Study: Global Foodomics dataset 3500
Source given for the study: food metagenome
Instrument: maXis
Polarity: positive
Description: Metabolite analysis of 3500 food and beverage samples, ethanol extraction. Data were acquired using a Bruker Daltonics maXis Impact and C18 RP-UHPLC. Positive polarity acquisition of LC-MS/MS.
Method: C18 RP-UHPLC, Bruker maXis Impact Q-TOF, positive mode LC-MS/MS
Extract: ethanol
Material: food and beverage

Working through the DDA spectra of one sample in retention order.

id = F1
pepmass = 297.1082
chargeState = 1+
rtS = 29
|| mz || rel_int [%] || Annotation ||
|| 87.0446 || 11 || C4H7O2+ ||
|| 94.0661 || 14 ||  ||
|| 104.0499 || 24 || C7H6N+ (loss of C6H11NO6) ||
|| 106.0651 || 13 || C7H8N+ (loss of C6H9NO6) ||
|| 120.0450 || 17 || C7H6NO+ (loss of C6H11NO5) ||
|| 121.0757 || 16 || C7H9N2+ (loss of C6H8O6) ||
|| 122.0598 || 12 || C7H8NO+ (loss of C6H9NO5) ||
|| 132.0443 || 24 || C8H6NO+ (loss of C5H11NO5) ||
|| 150.0545 || 30 || C8H8NO2+ (loss of C5H9NO4) ||
|| 159.0920 || 9 || C10H11N2+ (loss of C3H6O6) ||
|| 165.0647 || 16 || C8H9N2O2+ (loss of C5H8O4) ||
|| 166.0501 || 25 || C8H8NO3+ (loss of C5H9NO3) ||
|| 166.0725 || 19 || C8H10N2O2+• ||
|| 187.0862 || 38 || C11H11N2O+ (loss of C2H6O5) ||
|| 189.1014 || 11 || C11H13N2O+ (loss of C2H4O5) ||
|| 194.0461 || 9 ||  ||
|| 205.0970 || 61 || C11H13N2O2+ (loss of C2H4O4) ||
|| 207.1123 || 19 || C11H15N2O2+ (loss of C2H2O4) ||
|| 233.0918 || 14 || C12H13N2O3+ (loss of CH2O2 + H2O) ||
|| 251.1024 || 26 || C12H15N2O4+ (loss of CH2O2) ||
|| 253.1184 || 26 || C12H17N2O4+ (loss of CO2) ||
|| 297.1073 || 100 || C13H17N2O6+ (precursor) ||
END
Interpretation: Ion C13H17N2O6+, likely [M+H]+ of C13H16N2O6; structure open. Likely class: Carboxylic acids and derivatives.
Ranked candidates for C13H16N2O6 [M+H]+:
- O=C(O)CCCN=CC=C1C=C(C(=O)O)NC(C(=O)O)C1: 45%
- O=C(O)CCC(N=CC=C1C=C(C(=O)O)NCC1)C(=O)O: 14%
- not listed: 41%

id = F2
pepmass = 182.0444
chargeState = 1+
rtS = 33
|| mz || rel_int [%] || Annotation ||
|| 80.0498 || 7 || C5H6N+ (loss of C3H2O4) ||
|| 92.0490 || 5 || C6H6N+ (loss of C2H2O4) ||
|| 108.0444 || 100 || C6H6NO+ (loss of C2H2O3) ||
|| 109.0483 || 6 ||  ||
|| 136.0391 || 60 || C7H6NO2+ (loss of CH2O2) ||
|| 137.0446 || 4 ||  ||
|| 154.0494 || 78 || C7H8NO3+ (loss of CO) ||
|| 155.0552 || 5 ||  ||
|| 182.0450 || 3 || C8H8NO4+ (precursor) ||
END
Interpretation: Ion C8H8NO4+, likely [M+H]+ of C8H7NO4; structure open.

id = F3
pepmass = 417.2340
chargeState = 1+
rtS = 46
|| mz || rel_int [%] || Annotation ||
|| 72.0831 || 8 ||  ||
|| 143.1178 || 100 || C7H15N2O+ ||
|| 144.1229 || 9 ||  ||
|| 148.0591 || 49 ||  ||
|| 171.0754 || 8 || C7H11N2O3+ ||
|| 171.1135 || 41 || C8H15N2O2+ ||
|| 171.1493 || 9 || C9H19N2O+ ||
|| 172.1160 || 9 ||  ||
|| 185.1660 || 6 ||  ||
|| 189.0872 || 10 || C7H13N2O4+ ||
|| 217.0828 || 5 || C8H13N2O5+ ||
|| 247.1306 || 35 ||  ||
|| 248.1319 || 7 ||  ||
END
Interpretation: Ion C18H33N4O7+, likely [M+H]+ of C18H32N4O7; structure open. Likely class: Polypeptides.

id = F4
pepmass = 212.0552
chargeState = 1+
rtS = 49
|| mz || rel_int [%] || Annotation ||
|| 92.0496 || 11 || C6H6N+ (loss of C3H4O5) ||
|| 106.0297 || 5 ||  ||
|| 110.0594 || 4 || C6H8NO+ (loss of C3H2O4) ||
|| 120.0441 || 49 || C7H6NO+ (loss of C2H4O4) ||
|| 130.0289 || 4 ||  ||
|| 138.0547 || 100 || C7H8NO2+ (loss of C2H2O3) ||
|| 139.0576 || 6 ||  ||
|| 148.0384 || 12 || C8H6NO2+ (loss of CH2O2 + H2O) ||
|| 166.0495 || 29 || C8H8NO3+ (loss of CH2O2) ||
END
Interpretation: Ion C9H10NO5+, likely [M+H]+ of C9H9NO5; structure open.
Ranked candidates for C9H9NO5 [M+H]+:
- O=C(O)C(=O)C=CC1=CNC(C(=O)O)C1: 21%
- O=CC1=CC=C(C(=O)O)NC(C(=O)O)C1: 7%
- Betalamic acid, O=CC=C1C=C(C(=O)O)NC(C(=O)O)C1: 6%
- not listed: 66%

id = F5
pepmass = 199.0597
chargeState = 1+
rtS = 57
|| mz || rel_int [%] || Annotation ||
|| 95.0485 || 9 ||  ||
|| 97.0309 || 7 ||  ||
|| 110.0351 || 10 ||  ||
|| 111.0451 || 6 ||  ||
|| 125.0223 || 90 || C6H5O3+ (loss of C3H6O2) ||
|| 139.0406 || 6 ||  ||
|| 140.0468 || 100 || C7H8O3+• ||
|| 141.0511 || 11 ||  ||
|| 155.0687 || 5 ||  ||
|| 181.0460 || 6 ||  ||
END
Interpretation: Tentative: Syringic acid (C9H10O5, [M+H]+), COc1cc(C(=O)O)cc(OC)c1O, or a close isomer. Class: Benzene and substituted derivatives.

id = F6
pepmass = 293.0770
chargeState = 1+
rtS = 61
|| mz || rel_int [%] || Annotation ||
|| 113.0219 || 11 ||  ||
|| 135.0553 || 62 || C7H7N2O+ (loss of C6H6O5) ||
|| 145.0761 || 5 || C9H9N2+ (loss of C4H4O6) ||
|| 159.0544 || 6 || C9H7N2O+ (loss of C4H6O5) ||
|| 173.0709 || 100 || C10H9N2O+ (loss of C3H4O5) ||
|| 174.0737 || 6 ||  ||
|| 187.0494 || 36 || C10H7N2O2+ (loss of C3H6O4) ||
|| 201.0650 || 11 || C11H9N2O2+ (loss of C2H4O4) ||
|| 219.0764 || 51 || C11H11N2O3+ (loss of C2H2O3) ||
|| 247.0714 || 11 || C12H11N2O4+ (loss of CH2O2) ||
|| 265.0838 || 36 ||  ||
|| 275.0645 || 6 || C13H11N2O5+ (loss of H2O) ||
|| 293.0770 || 15 || C13H13N2O6+ (precursor) ||
END
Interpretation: Ion C13H13N2O6+, likely [M+H]+ of C13H12N2O6; structure open. Likely class: Carboxylic acids and derivatives.

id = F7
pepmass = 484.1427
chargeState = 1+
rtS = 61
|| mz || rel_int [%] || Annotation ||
|| 160.0369 || 6 || C7H7NNaO2+ ||
|| 161.0419 || 4 ||  ||
|| 262.0710 || 5 || C13H12NO5+ ||
|| 304.0790 || 9 || C13H15NNaO6+ (loss of C6H12O6) ||
|| 322.0913 || 100 ||  ||
|| 323.0945 || 19 ||  ||
|| 484.1413 || 19 || C19H27NNaO12+ (precursor) ||
END
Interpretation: Ion C19H27NNaO12+, likely [M+Na]+ of C19H27NO12; structure open. Likely class: Benzene and substituted derivatives.

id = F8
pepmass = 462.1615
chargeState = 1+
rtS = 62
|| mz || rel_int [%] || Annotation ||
|| 109.0294 || 4 ||  ||
|| 110.0602 || 7 || C6H8NO+ ||
|| 120.0441 || 9 || C7H6NO+ ||
|| 127.0389 || 8 || C6H7O3+ ||
|| 138.0548 || 100 || C7H8NO2+ ||
|| 139.0579 || 10 ||  ||
|| 180.0658 || 7 || C9H10NO3+ ||
|| 246.0759 || 8 || C13H12NO4+ ||
|| 264.0859 || 26 || C13H14NO5+ (loss of C6H14O7) ||
|| 265.0905 || 4 ||  ||
|| 282.0959 || 10 || C13H16NO6+ (loss of C6H12O6) ||
|| 300.1075 || 45 || C13H18NO7+ (loss of C6H10O5) ||
|| 301.1115 || 8 ||  ||
END
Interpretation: Ion C19H28NO12+, likely [M+H]+ of C19H27NO12; structure open.

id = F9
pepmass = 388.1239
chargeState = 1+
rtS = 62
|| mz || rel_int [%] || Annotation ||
|| 92.0505 || 3 ||  ||
|| 110.0592 || 10 || C6H8NO+ ||
|| 113.0229 || 3 ||  ||
|| 120.0444 || 11 || C7H6NO+ ||
|| 138.0546 || 100 || C7H8NO2+ ||
|| 139.0573 || 8 ||  ||
|| 141.0191 || 4 ||  ||
|| 194.0807 || 24 || C10H12NO3+ (loss of C6H10O7) ||
|| 212.0912 || 53 || C10H14NO4+ (loss of C6H8O6) ||
|| 213.0938 || 6 ||  ||
END
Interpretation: Ion C16H22NO10+, likely [M+H]+ of C16H21NO10; structure open.

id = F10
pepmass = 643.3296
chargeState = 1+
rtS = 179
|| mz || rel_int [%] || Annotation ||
|| 70.0665 || 4 ||  ||
|| 141.1024 || 5 || C7H13N2O+ ||
|| 169.0963 || 14 || C8H13N2O2+ ||
|| 169.1335 || 33 || C9H17N2O+ ||
|| 197.1290 || 32 || C10H17N2O2+ ||
|| 198.1324 || 4 ||  ||
|| 201.1239 || 11 || C9H17N2O3+ ||
|| 229.1181 || 26 ||  ||
|| 230.1198 || 3 ||  ||
|| 247.1273 || 13 ||  ||
|| 268.1649 || 6 || C13H22N3O3+ ||
|| 300.1547 || 10 || C13H22N3O5+ ||
|| 326.1364 || 6 ||  ||
|| 326.1718 || 4 ||  ||
|| 344.1816 || 100 || C15H26N3O6+ ||
|| 345.1832 || 20 ||  ||
|| 397.2066 || 7 ||  ||
|| 415.2194 || 34 ||  ||
|| 416.2221 || 6 ||  ||
|| 496.2764 || 5 ||  ||
|| 643.3290 || 12 || C28H47N6O11+ (precursor) ||
END
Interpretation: Ion C28H47N6O11+, likely [M+H]+ of C28H46N6O11; structure open. Likely class: Polypeptides.

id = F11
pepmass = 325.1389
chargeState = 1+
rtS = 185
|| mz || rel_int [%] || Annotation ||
|| 104.0494 || 6 || C7H6N+ ||
|| 106.0651 || 8 || C7H8N+ ||
|| 119.0584 || 11 ||  ||
|| 121.0762 || 9 || C7H9N2+ ||
|| 132.0457 || 17 ||  ||
|| 133.0745 || 24 ||  ||
|| 150.0553 || 23 || C8H8NO2+ (loss of C7H13NO4) ||
|| 165.0648 || 8 || C8H9N2O2+ (loss of C7H12O4) ||
|| 166.0518 || 13 || C11H6N2+• ||
|| 189.1381 || 24 || C12H17N2+ (loss of C3H4O6) ||
|| 191.1515 || 7 ||  ||
|| 194.0452 || 9 || C9H8NO4+ (loss of C6H13NO2) ||
|| 205.1337 || 20 || C12H17N2O+ (loss of C3H4O5) ||
|| 207.1483 || 66 || C12H19N2O+ (loss of C3H2O5) ||
|| 208.1525 || 6 ||  ||
|| 233.1277 || 22 || C13H17N2O2+ (loss of C2H4O4) ||
|| 234.1328 || 5 ||  ||
|| 235.1451 || 25 || C13H19N2O2+ (loss of C2H2O4) ||
|| 251.1377 || 9 || C13H19N2O3+ (loss of C2H2O3) ||
|| 279.1339 || 27 || C14H19N2O4+ (loss of CH2O2) ||
|| 281.1458 || 12 ||  ||
|| 325.1390 || 100 || C15H21N2O6+ (precursor) ||
END
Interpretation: Ion C15H21N2O6+, likely [M+H]+ of C15H20N2O6; structure open. Likely class: Carboxylic acids and derivatives.
Ranked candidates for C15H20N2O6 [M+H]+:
- CCC(C)C(N=CC=C1C=C(C(=O)O)NC(C(=O)O)C1)C(=O)O: 39%
- CC(C)CC(N=CC=C1C=C(C(=O)O)NC(C(=O)O)C1)C(=O)O: 9%
- not listed: 52%

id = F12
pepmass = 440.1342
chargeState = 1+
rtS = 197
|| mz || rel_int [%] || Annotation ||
|| 123.0443 || 7 || C7H7O2+ ||
|| 193.0497 || 5 || C10H9O4+ ||
|| 201.0548 || 12 || C12H9O3+ ||
|| 202.0538 || 4 ||  ||
|| 227.0684 || 4 ||  ||
|| 242.0829 || 11 ||  ||
|| 244.0938 || 4 ||  ||
|| 270.0756 || 100 || C15H12NO4+ (loss of C8H10O4) ||
|| 271.0794 || 22 ||  ||
|| 272.0945 || 18 ||  ||
|| 273.0917 || 5 || C19H13O2+ (loss of C4H9NO6) ||
|| 353.0988 || 4 ||  ||
|| 380.1078 || 6 ||  ||
|| 394.1242 || 8 ||  ||
|| 422.1218 || 45 || C23H20NO7+ (loss of H2O) ||
|| 423.1306 || 10 ||  ||
|| 440.1408 || 5 ||  ||
END
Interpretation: Ion formula C23H22NO8+; adduct and structure open.

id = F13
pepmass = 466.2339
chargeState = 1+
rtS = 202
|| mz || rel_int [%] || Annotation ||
|| 129.1365 || 4 ||  ||
|| 261.0568 || 5 ||  ||
|| 265.0863 || 4 || C17H13O3+ ||
|| 277.0858 || 3 ||  ||
|| 293.0827 || 9 ||  ||
|| 303.0661 || 4 ||  ||
|| 321.0757 || 100 || C19H13O5+ (loss of C7H19N3) ||
|| 322.0784 || 21 ||  ||
|| 323.0835 || 3 ||  ||
|| 350.1379 || 4 || C21H20NO4+ (loss of C5H12N2O) ||
|| 377.1499 || 3 ||  ||
|| 378.1335 || 96 || C22H20NO5+ (loss of C4H12N2) ||
|| 379.1379 || 23 ||  ||
|| 380.1405 || 3 ||  ||
|| 395.1617 || 3 ||  ||
|| 448.2234 || 4 ||  ||
|| 449.2076 || 17 || C26H29N2O5+ (loss of NH3) ||
|| 450.2104 || 6 ||  ||
|| 466.2336 || 60 || C26H32N3O5+ (precursor) ||
END
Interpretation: Ion C26H32N3O5+, likely [M+H]+ of C26H31N3O5; structure open.
Ranked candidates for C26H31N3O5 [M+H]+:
- COc1cc2ccc1Oc1cc(ccc1O)C=CC(=O)NCCCCNCCCNC(=O)C=C2: 18%
- COc1cc2ccc1C=CC(=O)NCCCCNCCCNC(=O)C=Cc1ccc(O)c(c1)O2: 16%
- not listed: 66%

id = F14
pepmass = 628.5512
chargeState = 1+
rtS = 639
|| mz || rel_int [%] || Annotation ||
|| 211.2080 || 15 ||  ||
|| 239.2334 || 13 ||  ||
|| 355.2856 || 100 || C21H39O4+ ||
|| 356.2862 || 15 ||  ||
|| 377.2705 || 20 ||  ||
|| 383.3148 || 77 || C23H43O4+ ||
|| 523.4719 || 71 || C33H63O4+ (loss of C4H11NO2) ||
|| 524.4729 || 10 ||  ||
|| 545.4599 || 20 ||  ||
|| 625.0247 || 10 ||  ||
END
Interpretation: Ion C37H74NO6+, likely [M+NH4]+ of C37H70O6; structure open. Likely class: Glycerolipids.
